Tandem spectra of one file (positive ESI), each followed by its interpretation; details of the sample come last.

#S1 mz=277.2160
81.0695;12 = C6H9+|83.0851;6 = C6H11+|91.0539;100 = C7H7+|92.0570;7|95.0853;11 = C7H11+|97.1005;5 = C7H13+|
105.0696;17 = C8H9+|117.0694;21 = C9H9+|119.0855;5 = C9H11+|129.0698;4|131.0853;36 = C10H11+|132.0885;3|
137.1325;6 = C10H17+|145.1005;10 = C11H13+|149.0239;3|157.1015;5|159.1163;12 = C12H15+|163.1491;4 = C12H19+|
171.1166;13|241.1954;6 = C18H25+|259.2061;23 = C18H27O+|260.2090;4
Annotation: Composition C18H29O2+; not identified further. (p = 0.99). RT 891 s.
Structure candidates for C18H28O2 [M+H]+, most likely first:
0.29 12-Phenyldodecanoic acid, O=C(O)CCCCCCCCCCCc1ccccc1
0.71 not listed

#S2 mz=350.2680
81.0694;4 = C6H9+|94.0652;3 = C6H8N+|95.0855;3 = C7H11+|108.0809;22 = C7H10N+|120.0802;3 = C8H10N+|122.0961;16 = C8H12N+|
138.0919;3 = C8H12NO+|164.1070;7 = C10H14NO+|178.1581;3 = C12H20N+|194.1541;3 = C12H20NO+|246.1857;5 = C16H24NO+|264.1963;15 = C16H26NO2+|
294.2079;5 = C17H28NO3+|348.2523;5|350.2691;100 = C21H36NO3+ (precursor)
Annotation: Composition C21H36NO3+; not identified further. (p = 0.96). RT 867 s.

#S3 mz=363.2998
67.0539;6 = C5H7+|69.0693;4 = C5H9+|79.0539;4 = C6H7+|81.0696;21 = C6H9+|83.0852;5 = C6H11+|84.0804;50 = C5H10N+|
91.0540;4 = C7H7+|93.0699;4 = C7H9+|95.0853;18 = C7H11+|105.0697;3 = C8H9+|109.1010;12 = C8H13+|112.0757;7 = C6H10NO+|
123.1167;4 = C9H15+|129.1022;50 = C6H13N2O+|130.1054;3|133.1014;3 = C10H13+|321.2897;4 = C20H37N2O+|329.2094;4|
345.2898;18 = C22H37N2O+|346.2933;4|361.2356;4|363.3004;100 = C22H39N2O2+ (precursor)
Annotation: Composition C22H39N2O2+; not identified further. (p = 0.99). RT 869 s.

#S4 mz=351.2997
69.0696;6 = C5H9+|79.0539;3 = C6H7+|81.0695;4 = C6H9+|83.0852;13 = C6H11+|84.0805;48 = C5H10N+|85.0836;2|
93.0695;4 = C7H9+|95.0854;3 = C7H11+|97.0647;2 = C6H9O+|97.1010;7 = C7H13+|107.0855;2 = C8H11+|112.0755;7 = C6H10NO+|
121.1007;4 = C9H13+|129.1021;49 = C6H13N2O+|130.1051;3|135.1171;2 = C10H15+|222.2215;3 = C15H28N+|223.2058;9 = C15H27O+|
309.2905;4 = C19H37N2O+|333.2901;20 = C21H37N2O+|334.2931;4|351.3002;100 = C21H39N2O2+ (precursor)
Annotation: Likely formula C21H38N2O2 ([M+H]+, ion C21H39N2O2+). (p = 0.89). RT 893 s.
Structure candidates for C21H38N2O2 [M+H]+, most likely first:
0.20 CCCCCCCCCCCCC=CC(=O)NC1CCCCNC1=O (in silico)
0.80 not listed

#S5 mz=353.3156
84.0806;71 = C5H10N+|85.0834;4|112.0756;3|129.1021;100 = C6H13N2O+|130.1049;6|335.3031;5|
351.3020;10|353.3171;14 = C21H41N2O2+ (precursor)
Annotation: Composition C21H41N2O2+; not identified further. (p = 0.99). RT 905 s.
Structure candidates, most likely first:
0.12 CCCCCCCCCCCCCCC(=O)NC1CCCCNC1=O as [M+H]+ (in silico)
0.05 6-amino-2-(pentadecanoylamino)hexanoic acid, CCCCCCCCCCCCCCC(=O)NC(CCCCN)C(=O)O as [M+H-H2O]+ (in silico)
0.83 not listed

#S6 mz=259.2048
81.0690;3|91.0538;100 = C7H7+|92.0572;6|95.0854;5 = C7H11+|105.0696;14 = C8H9+|115.0538;9 = C9H7+|
117.0695;77 = C9H9+|118.0732;6|128.0613;5|129.0695;16 = C10H9+|131.0852;76 = C10H11+|132.0893;7|
143.0855;12 = C11H11+|145.1011;7 = C11H13+|157.1013;10 = C12H13+|171.1170;10 = C13H15+|259.2052;16 = C18H27O+ (precursor)
Annotation: Composition C18H27O+; not identified further. (p = 1.00). RT 889 s.

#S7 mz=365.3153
81.0696;5 = C6H9+|84.0804;54 = C5H10N+|95.0850;4 = C7H11+|129.1019;100 = C6H13N2O+|130.1054;7|345.2900;6|
347.3059;4 = C22H39N2O+|363.3001;21|365.3148;18 = C22H41N2O2+ (precursor)
Annotation: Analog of FA 16:1 amide of lysine; mass difference -18.0106, -H2O. That gives C22H41N2O2+. Treat the relationship as a lead only. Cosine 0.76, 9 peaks. RT 892 s.

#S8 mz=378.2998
84.0810;2|85.0645;15 = C5H9O+|94.0650;8 = C6H8N+|120.0809;4 = C8H10N+|129.1024;2|138.1280;7 = C9H16N+|
150.1278;12 = C10H16N+|178.1224;2|220.1698;64 = C14H22NO+|221.1731;9|238.1822;6|276.2325;41 = C18H30NO+|
277.2352;8|294.2427;42 = C18H32NO2+|295.2465;7|360.2877;5 = C23H38NO2+|378.3003;100 = C23H40NO3+ (precursor)
Annotation: Composition C23H40NO3+; not identified further. (p = 0.99). RT 919 s.

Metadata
Species: Vibrio coralliilyticus
MS platform: impact II
Extract: dried (lyophilized) material
Material: bacterial culture from coral isolate
Keywords: microbeMAAST, Burkholderia, Virbrio
